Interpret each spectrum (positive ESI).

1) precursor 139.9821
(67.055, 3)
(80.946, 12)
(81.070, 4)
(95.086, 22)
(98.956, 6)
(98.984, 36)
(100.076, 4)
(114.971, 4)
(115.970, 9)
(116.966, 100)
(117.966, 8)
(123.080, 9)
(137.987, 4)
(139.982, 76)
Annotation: No confident match or formula. RT = 387 s

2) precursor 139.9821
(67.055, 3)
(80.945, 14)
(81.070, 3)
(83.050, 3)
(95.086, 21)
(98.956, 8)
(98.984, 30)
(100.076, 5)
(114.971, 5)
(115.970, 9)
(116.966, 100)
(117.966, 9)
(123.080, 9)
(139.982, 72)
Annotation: No annotation. RT = 408 s

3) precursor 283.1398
(70.066, 85) = C4H8N+
(71.050, 18) = C4H7O+
(81.034, 19) = C5H5O+
(109.029, 58) = C6H5O2+
(112.087, 33) = C5H10N3+
(113.071, 23) = C5H9N2O+
(126.055, 18) = C6H8NO2+
(158.092, 45) = C6H12N3O2+
(178.086, 17) = C10H12NO2+
(180.101, 48)
(223.108, 32) = C11H15N2O3+ loss of CH4N2O
(224.091, 100) = C9H12N4O3+•
(266.112, 21)
(283.140, 54) = precursor
Annotation: C12H19N4O4+; most likely C12H18N4O4 as [M+H]+. No structure assigned. Likely class: Carboxylic acids and derivatives. RT = 445 s.
Structure candidates for C12H18N4O4 [M+H]+, most likely first: N=C(N)NCCCC(NC(=O)Cc1ccco1)C(=O)O (in silico) (7%) | N=C(N)NCCCC(NC(=O)C=CC=CC=O)C(=O)O (in silico) (3%) | none of these (90%)

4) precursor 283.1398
(70.066, 62) = C4H8N+
(71.050, 15) = C4H7O+
(72.081, 19) = C4H10N+
(109.029, 50) = C6H5O2+
(112.087, 34) = C5H10N3+
(126.055, 20) = C6H8NO2+
(158.092, 37) = C6H12N3O2+
(178.086, 18) = C8H10N4O+•
(180.101, 42) = C10H14NO2+
(223.107, 26)
(224.091, 100) = C9H12N4O3+•
(225.094, 16)
(266.113, 18)
(283.140, 38) = precursor
Annotation: C12H19N4O4+; most likely C12H18N4O4 as [M+H]+. No structure assigned. Likely class: Carboxylic acids and derivatives. RT = 447 s.
Structure candidates for C12H18N4O4 [M+H]+, most likely first: N=C(N)NCCCC(NC(=O)Cc1ccco1)C(=O)O (in silico) (7%) | N=C(N)NCCCC(NC(=O)C=CC=CC=O)C(=O)O (in silico) (3%) | none of these (90%)

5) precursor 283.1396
(70.066, 98) = C4H8N+
(71.050, 22) = C4H7O+
(72.081, 27) = C4H10N+
(109.029, 57) = C6H5O2+
(112.087, 44) = C5H10N3+
(113.071, 17) = C5H9N2O+
(114.103, 17) = C5H12N3+
(126.055, 24) = C6H8NO2+
(158.092, 44) = C6H12N3O2+
(180.102, 51) = C10H14NO2+
(223.108, 31) = C11H15N2O3+ loss of CH4N2O
(224.091, 100) = C9H12N4O3+•
(266.114, 27) = C12H16N3O4+ loss of NH3
(283.140, 51) = precursor
Annotation: C12H19N4O4+; most likely C12H18N4O4 as [M+H]+. No structure assigned. Likely class: Carboxylic acids and derivatives. RT = 449 s.
Structure candidates for C12H18N4O4 [M+H]+, most likely first: N=C(N)NCCCC(NC(=O)Cc1ccco1)C(=O)O (in silico) (7%) | N=C(N)NCCCC(NC(=O)C=CC=CC=O)C(=O)O (in silico) (3%) | none of these (90%)

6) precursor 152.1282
(57.034, 2)
(59.050, 100) = C3H7O+ loss of C3H11NO2
(60.053, 4)
(88.005, 6)
(89.002, 3)
(89.060, 3)
(95.050, 2)
(97.010, 6)
(98.008, 4)
(98.018, 2)
(107.086, 3)
(117.091, 9) = C6H13O2+ loss of H2O + NH3
(132.065, 2)
(135.101, 4) = C6H15O3+ loss of NH3
Annotation: C6H18NO3+; most likely C6H14O3 as [M+NH4]+. No structure assigned. Likely class: Organooxygen compounds. RT = 541 s

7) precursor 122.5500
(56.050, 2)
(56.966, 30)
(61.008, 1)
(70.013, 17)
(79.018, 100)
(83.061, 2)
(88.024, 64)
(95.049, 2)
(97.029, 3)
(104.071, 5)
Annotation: Unknown. RT = 541 s

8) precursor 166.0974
(84.045, 2)
(84.960, 19)
(102.971, 3)
(107.061, 3)
(109.065, 2)
(124.087, 100) = C6H10N3+ loss of C2H2O
(125.071, 6) = C6H9N2O+ loss of C2H3N
(125.090, 5)
(141.978, 1)
(148.087, 5) = C8H10N3+ loss of H2O
(166.097, 25) = precursor
Annotation: C8H12N3O+; most likely C8H11N3O as [M+H]+. No structure assigned. RT = 542 s.
Structure candidates for C8H11N3O [M+H]+, most likely first: N-(4,6-dimethylpyrimidin-2-yl)acetamide, CC(=O)Nc1nc(C)cc(C)n1 (5%) | N-(2,5-dimethylpyrimidin-4-yl)acetamide, CC(=O)Nc1nc(C)ncc1C (in silico) (5%) | none of these (90%)

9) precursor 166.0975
(83.061, 2)
(84.045, 3)
(84.960, 20)
(102.970, 3)
(107.061, 2)
(107.086, 2)
(116.966, 1)
(124.087, 100) = C6H10N3+ loss of C2H2O
(125.071, 7) = C6H9N2O+ loss of C2H3N
(125.090, 7)
(139.123, 1)
(148.087, 4)
(166.097, 21) = precursor
Annotation: C8H12N3O+; most likely C8H11N3O as [M+H]+. No structure assigned. Likely class: Organonitrogen compounds. RT = 546 s.
Structure candidates for C8H11N3O [M+H]+, most likely first: N-(4,6-dimethylpyrimidin-2-yl)acetamide, CC(=O)Nc1nc(C)cc(C)n1 (5%) | N-(2,5-dimethylpyrimidin-4-yl)acetamide, CC(=O)Nc1nc(C)ncc1C (in silico) (5%) | none of these (90%)

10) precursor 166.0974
(83.061, 2)
(84.045, 2)
(84.960, 17)
(102.971, 3)
(107.060, 3)
(124.087, 100) = C6H10N3+ loss of C2H2O
(125.071, 7) = C6H9N2O+ loss of C2H3N
(125.090, 7)
(148.087, 4) = C8H10N3+ loss of H2O
(166.097, 25) = precursor
Annotation: C8H12N3O+; most likely C8H11N3O as [M+H]+. No structure assigned. Likely class: Organonitrogen compounds. RT = 548 s.
Structure candidates for C8H11N3O [M+H]+, most likely first: N-(4,6-dimethylpyrimidin-2-yl)acetamide, CC(=O)Nc1nc(C)cc(C)n1 (5%) | N-(2,5-dimethylpyrimidin-4-yl)acetamide, CC(=O)Nc1nc(C)ncc1C (in silico) (5%) | none of these (90%)

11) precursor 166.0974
(83.061, 1)
(84.045, 3)
(84.960, 18)
(102.970, 3)
(107.060, 2)
(121.101, 1)
(124.087, 100) = C6H10N3+ loss of C2H2O
(125.071, 7) = C6H9N2O+ loss of C2H3N
(125.090, 7)
(139.122, 1)
(139.982, 1)
(141.979, 2)
(148.087, 4) = C8H10N3+ loss of H2O
(166.097, 27) = precursor
Annotation: C8H12N3O+; most likely C8H11N3O as [M+H]+. No structure assigned. RT = 549 s.
Structure candidates for C8H11N3O [M+H]+, most likely first: N-(4,6-dimethylpyrimidin-2-yl)acetamide, CC(=O)Nc1nc(C)cc(C)n1 (5%) | N-(2,5-dimethylpyrimidin-4-yl)acetamide, CC(=O)Nc1nc(C)ncc1C (in silico) (5%) | none of these (90%)

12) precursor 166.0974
(83.061, 1)
(84.045, 3)
(84.960, 18)
(107.061, 3)
(124.087, 100) = C6H10N3+ loss of C2H2O
(125.071, 7) = C6H9N2O+ loss of C2H3N
(125.090, 6)
(141.979, 1)
(148.087, 5) = C8H10N3+ loss of H2O
(166.097, 25) = precursor
Annotation: C8H12N3O+; most likely C8H11N3O as [M+H]+. No structure assigned. Likely class: Organonitrogen compounds. RT = 550 s.
Structure candidates for C8H11N3O [M+H]+, most likely first: N-(4,6-dimethylpyrimidin-2-yl)acetamide, CC(=O)Nc1nc(C)cc(C)n1 (5%) | N-(2,5-dimethylpyrimidin-4-yl)acetamide, CC(=O)Nc1nc(C)ncc1C (in silico) (5%) | none of these (90%)

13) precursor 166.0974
(83.061, 2)
(84.045, 3)
(84.960, 15)
(102.970, 2)
(107.061, 3)
(107.086, 1)
(124.087, 100) = C6H10N3+ loss of C2H2O
(125.071, 8) = C6H9N2O+ loss of C2H3N
(125.090, 7)
(141.978, 1)
(148.087, 4)
(166.097, 23) = precursor
Annotation: C8H12N3O+; most likely C8H11N3O as [M+H]+. No structure assigned. Likely class: Organonitrogen compounds. RT = 551 s.
Structure candidates for C8H11N3O [M+H]+, most likely first: N-(4,6-dimethylpyrimidin-2-yl)acetamide, CC(=O)Nc1nc(C)cc(C)n1 (5%) | N-(2,5-dimethylpyrimidin-4-yl)acetamide, CC(=O)Nc1nc(C)ncc1C (in silico) (5%) | none of these (90%)

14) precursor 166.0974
(83.061, 2)
(84.045, 3)
(84.960, 18)
(102.970, 3)
(107.060, 3)
(124.087, 100) = C6H10N3+ loss of C2H2O
(125.071, 7) = C6H9N2O+ loss of C2H3N
(125.090, 6)
(141.979, 2)
(148.087, 5) = C8H10N3+ loss of H2O
(150.066, 1)
(166.097, 25) = precursor
Annotation: C8H12N3O+; most likely C8H11N3O as [M+H]+. No structure assigned. Likely class: Organonitrogen compounds. RT = 553 s.
Structure candidates for C8H11N3O [M+H]+, most likely first: N-(4,6-dimethylpyrimidin-2-yl)acetamide, CC(=O)Nc1nc(C)cc(C)n1 (5%) | N-(2,5-dimethylpyrimidin-4-yl)acetamide, CC(=O)Nc1nc(C)ncc1C (in silico) (5%) | none of these (90%)

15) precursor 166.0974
(83.061, 2)
(84.045, 3)
(84.960, 18)
(102.971, 3)
(107.061, 2)
(124.087, 100) = C6H10N3+ loss of C2H2O
(125.071, 6) = C6H9N2O+ loss of C2H3N
(125.090, 7)
(141.979, 2)
(148.087, 4)
(150.066, 2)
(166.097, 23) = precursor
Annotation: C8H12N3O+; most likely C8H11N3O as [M+H]+. No structure assigned. Likely class: Organonitrogen compounds. RT = 554 s.
Structure candidates for C8H11N3O [M+H]+, most likely first: N-(4,6-dimethylpyrimidin-2-yl)acetamide, CC(=O)Nc1nc(C)cc(C)n1 (5%) | N-(2,5-dimethylpyrimidin-4-yl)acetamide, CC(=O)Nc1nc(C)ncc1C (in silico) (5%) | none of these (90%)

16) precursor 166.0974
(83.061, 2)
(84.045, 4)
(84.960, 15)
(102.970, 2)
(107.061, 3)
(124.087, 100) = C6H10N3+ loss of C2H2O
(125.071, 7) = C6H9N2O+ loss of C2H3N
(125.083, 1)
(125.090, 7)
(139.123, 2)
(148.087, 4) = C8H10N3+ loss of H2O
(150.066, 2)
(166.097, 27) = precursor
Annotation: C8H12N3O+; most likely C8H11N3O as [M+H]+. No structure assigned. Likely class: Organonitrogen compounds. RT = 555 s.
Structure candidates for C8H11N3O [M+H]+, most likely first: N-(4,6-dimethylpyrimidin-2-yl)acetamide, CC(=O)Nc1nc(C)cc(C)n1 (5%) | N-(2,5-dimethylpyrimidin-4-yl)acetamide, CC(=O)Nc1nc(C)ncc1C (in silico) (5%) | none of these (90%)

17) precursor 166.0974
(83.061, 2)
(84.045, 3)
(84.960, 17)
(102.971, 2)
(107.061, 3)
(124.087, 100) = C6H10N3+ loss of C2H2O
(125.071, 6) = C6H9N2O+ loss of C2H3N
(125.090, 8)
(141.979, 2)
(148.086, 4)
(150.066, 2)
(166.097, 27) = precursor
Annotation: C8H12N3O+; most likely C8H11N3O as [M+H]+. No structure assigned. Likely class: Organonitrogen compounds. RT = 557 s.
Structure candidates for C8H11N3O [M+H]+, most likely first: N-(4,6-dimethylpyrimidin-2-yl)acetamide, CC(=O)Nc1nc(C)cc(C)n1 (5%) | N-(2,5-dimethylpyrimidin-4-yl)acetamide, CC(=O)Nc1nc(C)ncc1C (in silico) (5%) | none of these (90%)

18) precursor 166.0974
(84.045, 3)
(84.960, 17)
(102.971, 2)
(107.061, 2)
(124.087, 100) = C6H10N3+ loss of C2H2O
(125.071, 8) = C6H9N2O+ loss of C2H3N
(125.090, 6)
(148.087, 5) = C8H10N3+ loss of H2O
(150.065, 2)
(166.097, 27) = precursor
Annotation: C8H12N3O+; most likely C8H11N3O as [M+H]+. No structure assigned. Likely class: Organonitrogen compounds. RT = 559 s.
Structure candidates for C8H11N3O [M+H]+, most likely first: N-(4,6-dimethylpyrimidin-2-yl)acetamide, CC(=O)Nc1nc(C)cc(C)n1 (5%) | N-(2,5-dimethylpyrimidin-4-yl)acetamide, CC(=O)Nc1nc(C)ncc1C (in silico) (5%) | none of these (90%)

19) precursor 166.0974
(83.061, 2)
(84.045, 4) = C4H6NO+ loss of C4H6N2
(84.960, 13)
(102.971, 2)
(107.061, 2)
(124.087, 100) = C6H10N3+ loss of C2H2O
(125.071, 6) = C6H9N2O+ loss of C2H3N
(125.083, 1)
(125.090, 5)
(148.087, 4) = C8H10N3+ loss of H2O
(150.066, 1)
(166.097, 24) = precursor
Annotation: C8H12N3O+; most likely C8H11N3O as [M+H]+. No structure assigned. RT = 560 s.
Structure candidates for C8H11N3O [M+H]+, most likely first: N-(4,6-dimethylpyrimidin-2-yl)acetamide, CC(=O)Nc1nc(C)cc(C)n1 (5%) | N-(2,5-dimethylpyrimidin-4-yl)acetamide, CC(=O)Nc1nc(C)ncc1C (in silico) (5%) | none of these (90%)

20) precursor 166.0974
(83.061, 2)
(84.045, 3)
(84.960, 16)
(102.971, 2)
(107.061, 2)
(124.087, 100) = C6H10N3+ loss of C2H2O
(125.071, 7) = C6H9N2O+ loss of C2H3N
(125.090, 7)
(148.086, 4) = C8H10N3+ loss of H2O
(166.097, 23) = precursor
Annotation: C8H12N3O+; most likely C8H11N3O as [M+H]+. No structure assigned. RT = 563 s.
Structure candidates for C8H11N3O [M+H]+, most likely first: N-(4,6-dimethylpyrimidin-2-yl)acetamide, CC(=O)Nc1nc(C)cc(C)n1 (5%) | N-(2,5-dimethylpyrimidin-4-yl)acetamide, CC(=O)Nc1nc(C)ncc1C (in silico) (5%) | none of these (90%)

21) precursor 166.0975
(59.050, 1)
(73.065, 1)
(83.061, 2)
(84.045, 4)
(84.960, 15)
(102.971, 2)
(107.061, 2)
(124.087, 100) = C6H10N3+ loss of C2H2O
(125.071, 7) = C6H9N2O+ loss of C2H3N
(125.090, 7)
(139.123, 1)
(148.087, 5) = C8H10N3+ loss of H2O
(150.066, 1)
(166.097, 24) = precursor
Annotation: C8H12N3O+; most likely C8H11N3O as [M+H]+. No structure assigned. Likely class: Organonitrogen compounds. RT = 564 s.
Structure candidates for C8H11N3O [M+H]+, most likely first: N-(4,6-dimethylpyrimidin-2-yl)acetamide, CC(=O)Nc1nc(C)cc(C)n1 (5%) | N-(2,5-dimethylpyrimidin-4-yl)acetamide, CC(=O)Nc1nc(C)ncc1C (in silico) (5%) | none of these (90%)

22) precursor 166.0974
(59.050, 2)
(73.065, 2)
(84.045, 4) = C4H6NO+ loss of C4H6N2
(84.960, 16)
(102.971, 2)
(107.061, 2)
(124.087, 100) = C6H10N3+ loss of C2H2O
(125.071, 8) = C6H9N2O+ loss of C2H3N
(125.091, 6)
(139.123, 2)
(148.087, 4) = C8H10N3+ loss of H2O
(166.097, 27) = precursor
Annotation: C8H12N3O+; most likely C8H11N3O as [M+H]+. No structure assigned. Likely class: Organonitrogen compounds. RT = 565 s.
Structure candidates for C8H11N3O [M+H]+, most likely first: N-(4,6-dimethylpyrimidin-2-yl)acetamide, CC(=O)Nc1nc(C)cc(C)n1 (5%) | N-(2,5-dimethylpyrimidin-4-yl)acetamide, CC(=O)Nc1nc(C)ncc1C (in silico) (5%) | none of these (90%)

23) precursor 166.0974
(59.050, 1)
(73.066, 1)
(83.061, 2)
(84.045, 3)
(84.960, 16)
(102.971, 2)
(107.060, 3)
(107.086, 1)
(124.087, 100) = C6H10N3+ loss of C2H2O
(125.071, 7) = C6H9N2O+ loss of C2H3N
(125.083, 1)
(125.090, 7)
(148.086, 5) = C8H10N3+ loss of H2O
(166.097, 25) = precursor
Annotation: C8H12N3O+; most likely C8H11N3O as [M+H]+. No structure assigned. RT = 566 s.
Structure candidates for C8H11N3O [M+H]+, most likely first: N-(4,6-dimethylpyrimidin-2-yl)acetamide, CC(=O)Nc1nc(C)cc(C)n1 (5%) | N-(2,5-dimethylpyrimidin-4-yl)acetamide, CC(=O)Nc1nc(C)ncc1C (in silico) (5%) | none of these (90%)

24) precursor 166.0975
(59.050, 1)
(73.065, 2)
(83.061, 2)
(84.045, 4)
(84.960, 16)
(102.971, 2)
(107.061, 3)
(124.087, 100) = C6H10N3+ loss of C2H2O
(125.071, 7) = C6H9N2O+ loss of C2H3N
(125.090, 7)
(141.979, 1)
(148.087, 5) = C8H10N3+ loss of H2O
(166.097, 26) = precursor
Annotation: C8H12N3O+; most likely C8H11N3O as [M+H]+. No structure assigned. Likely class: Organonitrogen compounds. RT = 569 s.
Structure candidates for C8H11N3O [M+H]+, most likely first: N-(4,6-dimethylpyrimidin-2-yl)acetamide, CC(=O)Nc1nc(C)cc(C)n1 (5%) | N-(2,5-dimethylpyrimidin-4-yl)acetamide, CC(=O)Nc1nc(C)ncc1C (in silico) (5%) | none of these (90%)

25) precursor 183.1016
(81.070, 28) = C6H9+
(93.070, 37) = C7H9+ loss of C3H6O3
(95.086, 47) = C7H11+ loss of C3H4O3
(97.065, 45) = C6H9O+ loss of C4H6O2
(99.044, 23) = C5H7O2+ loss of C5H8O
(113.964, 48)
(119.086, 34) = C9H11+ loss of CH2O2 + H2O
(123.081, 63) = C8H11O+ loss of C2H4O2
(125.060, 100) = C7H9O2+ loss of C3H6O
(131.974, 26)
(137.096, 51) = C9H13O+ loss of CH2O2
(147.080, 24) = C10H11O+ loss of 2 H2O
(165.091, 56) = C10H13O2+ loss of H2O
(183.101, 18) = precursor
Annotation: The ion is C10H15O3+. RT = 569 s

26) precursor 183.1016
(81.070, 42) = C6H9+
(84.960, 40)
(93.070, 43) = C7H9+ loss of C3H6O3
(95.086, 68) = C7H11+ loss of C3H4O3
(97.065, 54) = C6H9O+ loss of C4H6O2
(99.044, 28) = C5H7O2+ loss of C5H8O
(101.950, 36)
(109.065, 23) = C7H9O+ loss of C3H6O2
(113.964, 36)
(119.085, 31) = C9H11+ loss of CH2O2 + H2O
(123.080, 51) = C8H11O+ loss of C2H4O2
(125.060, 100) = C7H9O2+ loss of C3H6O
(137.096, 54) = C9H13O+ loss of CH2O2
(165.091, 44) = C10H13O2+ loss of H2O
Annotation: C10H15O3+; most likely C10H14O3 as [M+H]+. No structure assigned. RT = 570 s

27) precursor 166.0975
(73.065, 2)
(83.061, 1)
(84.045, 4)
(84.960, 14)
(102.970, 2)
(107.060, 3)
(124.087, 100) = C6H10N3+ loss of C2H2O
(125.071, 6) = C6H9N2O+ loss of C2H3N
(125.091, 7)
(148.086, 5) = C8H10N3+ loss of H2O
(166.097, 28) = precursor
Annotation: C8H12N3O+; most likely C8H11N3O as [M+H]+. No structure assigned. Likely class: Organonitrogen compounds. RT = 570 s.
Structure candidates for C8H11N3O [M+H]+, most likely first: N-(4,6-dimethylpyrimidin-2-yl)acetamide, CC(=O)Nc1nc(C)cc(C)n1 (5%) | N-(2,5-dimethylpyrimidin-4-yl)acetamide, CC(=O)Nc1nc(C)ncc1C (in silico) (5%) | none of these (90%)

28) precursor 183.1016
(81.070, 46) = C6H9+
(93.070, 32) = C7H9+ loss of C3H6O3
(95.086, 61) = C7H11+ loss of C3H4O3
(97.065, 34) = C6H9O+ loss of C4H6O2
(98.984, 19)
(101.950, 18)
(113.964, 47)
(119.086, 46) = C9H11+ loss of CH2O2 + H2O
(123.080, 90) = C8H11O+ loss of C2H4O2
(125.060, 100) = C7H9O2+ loss of C3H6O
(131.974, 28)
(137.096, 47) = C9H13O+ loss of CH2O2
(147.080, 32) = C10H11O+ loss of 2 H2O
(165.091, 61) = C10H13O2+ loss of H2O
Annotation: The ion is C10H15O3+. RT = 571 s

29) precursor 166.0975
(59.050, 2)
(73.065, 3)
(83.061, 2)
(84.045, 3)
(84.960, 16)
(102.971, 2)
(107.061, 3)
(124.087, 100) = C6H10N3+ loss of C2H2O
(125.071, 7) = C6H9N2O+ loss of C2H3N
(125.090, 6)
(148.087, 4)
(166.097, 26) = precursor
Annotation: C8H12N3O+; most likely C8H11N3O as [M+H]+. No structure assigned. Likely class: Organonitrogen compounds. RT = 572 s.
Structure candidates for C8H11N3O [M+H]+, most likely first: N-(4,6-dimethylpyrimidin-2-yl)acetamide, CC(=O)Nc1nc(C)cc(C)n1 (5%) | N-(2,5-dimethylpyrimidin-4-yl)acetamide, CC(=O)Nc1nc(C)ncc1C (in silico) (5%) | none of these (90%)

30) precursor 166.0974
(59.050, 2)
(73.065, 3)
(83.061, 1)
(84.045, 3)
(84.960, 14)
(102.970, 2)
(107.061, 3)
(119.085, 2)
(124.087, 100) = C6H10N3+ loss of C2H2O
(125.071, 6) = C6H9N2O+ loss of C2H3N
(125.090, 5)
(147.080, 1)
(148.086, 4) = C8H10N3+ loss of H2O
(166.097, 24) = precursor
Annotation: C8H12N3O+; most likely C8H11N3O as [M+H]+. No structure assigned. Likely class: Organonitrogen compounds. RT = 573 s.
Structure candidates for C8H11N3O [M+H]+, most likely first: N-(4,6-dimethylpyrimidin-2-yl)acetamide, CC(=O)Nc1nc(C)cc(C)n1 (5%) | N-(2,5-dimethylpyrimidin-4-yl)acetamide, CC(=O)Nc1nc(C)ncc1C (in silico) (5%) | none of these (90%)

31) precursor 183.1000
(81.070, 58) = C6H9+
(93.070, 29) = C7H9+ loss of C3H6O3
(95.086, 77) = C7H11+ loss of C3H4O3
(97.065, 29) = C6H9O+ loss of C4H6O2
(99.044, 12) = C5H7O2+ loss of C5H8O
(101.950, 17)
(113.964, 36)
(119.086, 68) = C9H11+ loss of CH2O2 + H2O
(123.080, 100) = C8H11O+ loss of C2H4O2
(125.060, 59) = C7H9O2+ loss of C3H6O
(131.974, 16)
(137.096, 35) = C9H13O+ loss of CH2O2
(147.080, 40) = C10H11O+ loss of 2 H2O
(165.091, 35) = C10H13O2+ loss of H2O
Annotation: The ion is C10H15O3+. RT = 574 s

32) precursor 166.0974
(73.065, 2)
(83.061, 2)
(84.045, 3)
(84.960, 13)
(102.970, 2)
(107.060, 3)
(119.086, 2)
(124.087, 100) = C6H10N3+ loss of C2H2O
(125.071, 7) = C6H9N2O+ loss of C2H3N
(125.083, 1)
(125.091, 6)
(147.080, 2)
(148.087, 4) = C8H10N3+ loss of H2O
(166.097, 26) = precursor
Annotation: C8H12N3O+; most likely C8H11N3O as [M+H]+. No structure assigned. Likely class: Organonitrogen compounds. RT = 574 s.
Structure candidates for C8H11N3O [M+H]+, most likely first: N-(4,6-dimethylpyrimidin-2-yl)acetamide, CC(=O)Nc1nc(C)cc(C)n1 (5%) | N-(2,5-dimethylpyrimidin-4-yl)acetamide, CC(=O)Nc1nc(C)ncc1C (in silico) (5%) | none of these (90%)

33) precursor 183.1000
(81.070, 68) = C6H9+
(93.070, 23) = C7H9+ loss of C3H6O3
(95.086, 83) = C7H11+ loss of C3H4O3
(97.065, 19) = C6H9O+ loss of C4H6O2
(98.985, 12)
(101.950, 16)
(113.964, 27)
(119.086, 67) = C9H11+ loss of CH2O2 + H2O
(123.080, 100) = C8H11O+ loss of C2H4O2
(125.060, 47) = C7H9O2+ loss of C3H6O
(131.974, 12)
(137.096, 25) = C9H13O+ loss of CH2O2
(147.080, 40) = C10H11O+ loss of 2 H2O
(165.091, 31) = C10H13O2+ loss of H2O
Annotation: The ion is C10H15O3+. RT = 575 s

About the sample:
Acquired on: Q Exactive
Preparation in this study: Purified compounds analysed on a Q Exactive mass spectrometer.
Method: Q Exactive
Run type: standard
Title: Theonella swinhoei standards
